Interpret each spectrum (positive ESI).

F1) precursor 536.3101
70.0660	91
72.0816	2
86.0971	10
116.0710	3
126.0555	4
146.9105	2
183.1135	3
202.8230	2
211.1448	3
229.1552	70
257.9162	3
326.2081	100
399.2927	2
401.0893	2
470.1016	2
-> Likely formula C26H41N5O7 ([M+H]+, ion C26H42N5O7+). Class: Polypeptides. Retention time: 10.6 min.
Structure candidates for C26H41N5O7 [M+H]+, most likely first: CC(C)CC(NC(=O)C1CCCN1C(=O)C1CCCN1C(=O)C(NC(=O)C1CCC(=O)N1)C(C)C)C(=O)O (in silico), p=0.08; CCC(C)C(NC(=O)C1CCCN1C(=O)C1CCCN1C(=O)C(NC(=O)C1CCC(=O)N1)C(C)C)C(=O)O (in silico), p=0.05; other, p=0.87
Peak assignments: 70.0660 = C4H8N+; 86.0971 = C5H12N+; 229.1552 = C11H21N2O3+; 326.2081 = C16H28N3O4+

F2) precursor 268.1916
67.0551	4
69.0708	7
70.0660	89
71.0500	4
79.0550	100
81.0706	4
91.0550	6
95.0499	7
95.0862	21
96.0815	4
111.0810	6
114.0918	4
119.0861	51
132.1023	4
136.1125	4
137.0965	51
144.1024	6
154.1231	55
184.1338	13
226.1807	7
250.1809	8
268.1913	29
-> Ion formula C15H26NO3+; adduct and structure open. Retention time: 10.7 min.
Peak assignments: 69.0708 = C5H9+; 70.0660 = C4H8N+; 71.0500 = C4H7O+; 79.0550 = C6H7+; 81.0706 = C6H9+; 91.0550 = C7H7+; 95.0499 = C6H7O+; 95.0862 = C7H11+; 96.0815 = C6H10N+; 111.0810 = C7H11O+; 119.0861 = C9H11+; 132.1023 = C6H14NO2+; 137.0965 = C9H13O+; 144.1024 = C7H14NO2+; 154.1231 = C9H16NO+; 184.1338 = C10H18NO2+; 226.1807 = C13H24NO2+; 250.1809 = C15H24NO2+; 268.1913 = precursor

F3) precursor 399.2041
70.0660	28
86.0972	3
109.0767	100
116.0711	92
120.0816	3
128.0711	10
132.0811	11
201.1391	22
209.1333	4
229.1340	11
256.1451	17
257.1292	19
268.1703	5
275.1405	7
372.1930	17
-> Likely formula C21H26N4O4 ([M+H]+, ion C21H27N4O4+). Class: Carboxylic acids and derivatives. Retention time: 10.7 min.
Structure candidates for C21H26N4O4 [M+H]+, most likely first: N#CCN1CCCC1C(=O)NC(Cc1ccccc1)C(=O)N1CCCC1C(=O)O (in silico), p=0.17; other, p=0.83
Peak assignments: 70.0660 = C4H8N+; 109.0767 = C6H9N2+; 116.0711 = C5H10NO2+; 128.0711 = C6H10NO2+; 132.0811 = C9H10N+; 201.1391 = C13H17N2+; 229.1340 = C14H17N2O+; 256.1451 = C15H18N3O+; 257.1292 = C15H17N2O2+; 268.1703 = C18H22NO+; 275.1405 = C15H19N2O3+; 372.1930 = C20H26N3O4+

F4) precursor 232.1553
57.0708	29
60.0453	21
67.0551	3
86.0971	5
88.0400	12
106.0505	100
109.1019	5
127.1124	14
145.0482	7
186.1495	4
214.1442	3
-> [M+H]+, C11H21NO4, CCCCCCCC(=O)NC(CO)C(=O)O, Ser-C8:0 [level 2]. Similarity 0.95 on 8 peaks. Retention time: 10.7 min.
Peak assignments: 57.0708 = C4H9+ from *CCCC; 60.0453 = C2H6NO+; 67.0551 = C5H7+; 88.0400 = C3H6NO2+; 106.0505 = C3H8NO3+; 109.1019 = C8H13+; 127.1124 = C8H15O+ from *C(=O)CCCCCCC; 214.1442 = C11H20NO3+

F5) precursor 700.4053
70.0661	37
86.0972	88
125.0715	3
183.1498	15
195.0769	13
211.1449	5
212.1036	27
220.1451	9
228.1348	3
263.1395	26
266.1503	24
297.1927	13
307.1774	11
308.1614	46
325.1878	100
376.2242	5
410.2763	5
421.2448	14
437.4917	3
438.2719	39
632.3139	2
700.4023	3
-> Likely formula C35H53N7O8 ([M+H]+, ion C35H54N7O8+). Retention time: 10.6 min.
Peak assignments: 70.0661 = C4H8N+; 86.0972 = C5H12N+; 183.1498 = C10H19N2O+; 195.0769 = C9H11N2O3+; 211.1449 = C11H19N2O2+; 212.1036 = C9H14N3O3+; 220.1451 = C12H18N3O+; 263.1395 = C14H19N2O3+; 266.1503 = C13H20N3O3+; 307.1774 = C15H23N4O3+; 308.1614 = C15H22N3O4+; 376.2242 = C20H30N3O4+; 410.2763 = C19H40NO8+; 438.2719 = C21H36N5O5+; 700.4023 = precursor

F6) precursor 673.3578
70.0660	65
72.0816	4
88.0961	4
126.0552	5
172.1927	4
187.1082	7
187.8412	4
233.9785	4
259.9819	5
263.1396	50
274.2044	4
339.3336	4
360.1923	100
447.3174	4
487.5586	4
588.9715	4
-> No confident match or formula. Retention time: 10.5 min.

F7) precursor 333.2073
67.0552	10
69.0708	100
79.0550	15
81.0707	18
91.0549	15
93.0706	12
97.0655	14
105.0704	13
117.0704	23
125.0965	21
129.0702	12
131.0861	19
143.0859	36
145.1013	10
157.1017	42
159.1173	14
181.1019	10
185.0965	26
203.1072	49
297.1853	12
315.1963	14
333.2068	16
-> Ion formula C20H29O4+; adduct and structure open. Retention time: 10.7 min.
Peak assignments: 67.0552 = C5H7+; 69.0708 = C5H9+; 79.0550 = C6H7+; 81.0707 = C6H9+; 91.0549 = C7H7+; 93.0706 = C7H9+; 97.0655 = C6H9O+; 105.0704 = C8H9+; 117.0704 = C9H9+; 125.0965 = C8H13O+; 129.0702 = C10H9+; 131.0861 = C10H11+; 143.0859 = C11H11+; 145.1013 = C11H13+; 157.1017 = C12H13+; 159.1173 = C12H15+; 181.1019 = C14H13+; 185.0965 = C13H13O+; 203.1072 = C13H15O2+; 297.1853 = C20H25O2+; 315.1963 = C20H27O3+; 333.2068 = precursor

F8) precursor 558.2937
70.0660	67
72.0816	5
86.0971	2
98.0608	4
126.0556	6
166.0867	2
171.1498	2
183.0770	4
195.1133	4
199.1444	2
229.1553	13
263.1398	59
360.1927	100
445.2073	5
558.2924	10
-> Likely formula C28H39N5O7 ([M+H]+, ion C28H40N5O7+). Retention time: 10.7 min.
Peak assignments: 70.0660 = C4H8N+; 72.0816 = C4H10N+; 126.0556 = C6H8NO2+; 195.1133 = C10H15N2O2+; 229.1553 = C11H21N2O3+; 263.1398 = C14H19N2O3+; 360.1927 = C19H26N3O4+; 558.2924 = precursor

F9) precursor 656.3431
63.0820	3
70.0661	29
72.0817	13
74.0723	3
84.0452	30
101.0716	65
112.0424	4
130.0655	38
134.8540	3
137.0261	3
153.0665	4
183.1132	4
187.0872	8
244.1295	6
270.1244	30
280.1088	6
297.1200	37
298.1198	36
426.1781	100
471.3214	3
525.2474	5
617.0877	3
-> Likely formula C32H45N7O8 ([M+H]+, ion C32H46N7O8+). Retention time: 10.7 min.
Structure candidates for C32H45N7O8 [M+H]+, most likely first: CC(C)CC(NC(=O)C(NC(=O)C(CCC(N)=O)NC(=O)C(Cc1c[nH]c2ccccc12)NC(=O)C1CCC(=O)N1)C(C)C)C(=O)O (in silico), p=0.17; CCC(C)C(NC(=O)C(NC(=O)C(CCC(N)=O)NC(=O)C(Cc1c[nH]c2ccccc12)NC(=O)C1CCC(=O)N1)C(C)C)C(=O)O (in silico), p=0.04; other, p=0.79
Peak assignments: 70.0661 = C4H8N+; 72.0817 = C4H10N+; 84.0452 = C4H6NO+; 101.0716 = C4H9N2O+; 130.0655 = C9H8N+; 153.0665 = C7H9N2O2+; 183.1132 = C9H15N2O2+; 187.0872 = C11H11N2O+; 244.1295 = C10H18N3O4+; 270.1244 = C15H16N3O2+; 280.1088 = C16H14N3O2+; 297.1200 = C12H17N4O5+; 298.1198 = C16H16N3O3+; 426.1781 = C21H24N5O5+; 525.2474 = C26H33N6O6+

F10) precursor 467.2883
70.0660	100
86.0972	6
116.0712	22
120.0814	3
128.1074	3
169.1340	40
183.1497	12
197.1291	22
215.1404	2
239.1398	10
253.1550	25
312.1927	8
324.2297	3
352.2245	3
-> Likely formula C23H38N4O6 ([M+H]+, ion C23H39N4O6+). Class: Polypeptides. Retention time: 10.5 min.
Peak assignments: 70.0660 = C4H8N+; 86.0972 = C5H12N+; 116.0712 = C5H10NO2+; 169.1340 = C9H17N2O+; 183.1497 = C10H19N2O+; 197.1291 = C10H17N2O2+; 239.1398 = C12H19N2O3+; 253.1550 = C13H21N2O3+; 312.1927 = C15H26N3O4+

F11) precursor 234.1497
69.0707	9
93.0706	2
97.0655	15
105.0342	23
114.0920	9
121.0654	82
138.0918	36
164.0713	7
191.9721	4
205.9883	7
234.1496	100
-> Ion formula C14H20NO2+; adduct and structure open. Class: Phenols. Retention time: 10.7 min.
Peak assignments: 69.0707 = C5H9+; 97.0655 = C6H9O+; 105.0342 = C7H5O+; 114.0920 = C6H12NO+; 121.0654 = C8H9O+; 138.0918 = C8H12NO+; 164.0713 = C9H10NO2+; 234.1496 = precursor

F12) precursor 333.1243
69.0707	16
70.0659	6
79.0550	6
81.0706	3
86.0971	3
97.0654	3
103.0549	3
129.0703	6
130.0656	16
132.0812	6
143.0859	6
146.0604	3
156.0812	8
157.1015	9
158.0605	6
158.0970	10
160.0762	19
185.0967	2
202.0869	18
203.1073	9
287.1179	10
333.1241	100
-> Likely formula C20H16N2O3 ([M+H]+, ion C20H17N2O3+). Retention time: 10.5 min.
Peak assignments: 69.0707 = C5H9+; 70.0659 = C4H8N+; 79.0550 = C6H7+; 81.0706 = C6H9+; 97.0654 = C6H9O+; 103.0549 = C8H7+; 129.0703 = C10H9+; 130.0656 = C9H8N+; 132.0812 = C9H10N+; 143.0859 = C11H11+; 146.0604 = C9H8NO+; 156.0812 = C11H10N+; 157.1015 = C12H13+; 158.0605 = C10H8NO+; 158.0970 = C11H12N+; 160.0762 = C10H10NO+; 185.0967 = C13H13O+; 202.0869 = C12H12NO2+; 333.1241 = precursor

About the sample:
Sample origin: Bacillus amyloliquefaciens
Mass spectrometer: Q Exactive
Preparation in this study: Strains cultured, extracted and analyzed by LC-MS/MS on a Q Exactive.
Strain: GZYCT-4
Project: Tiny Earth JGI strains Batch 1
MassIVE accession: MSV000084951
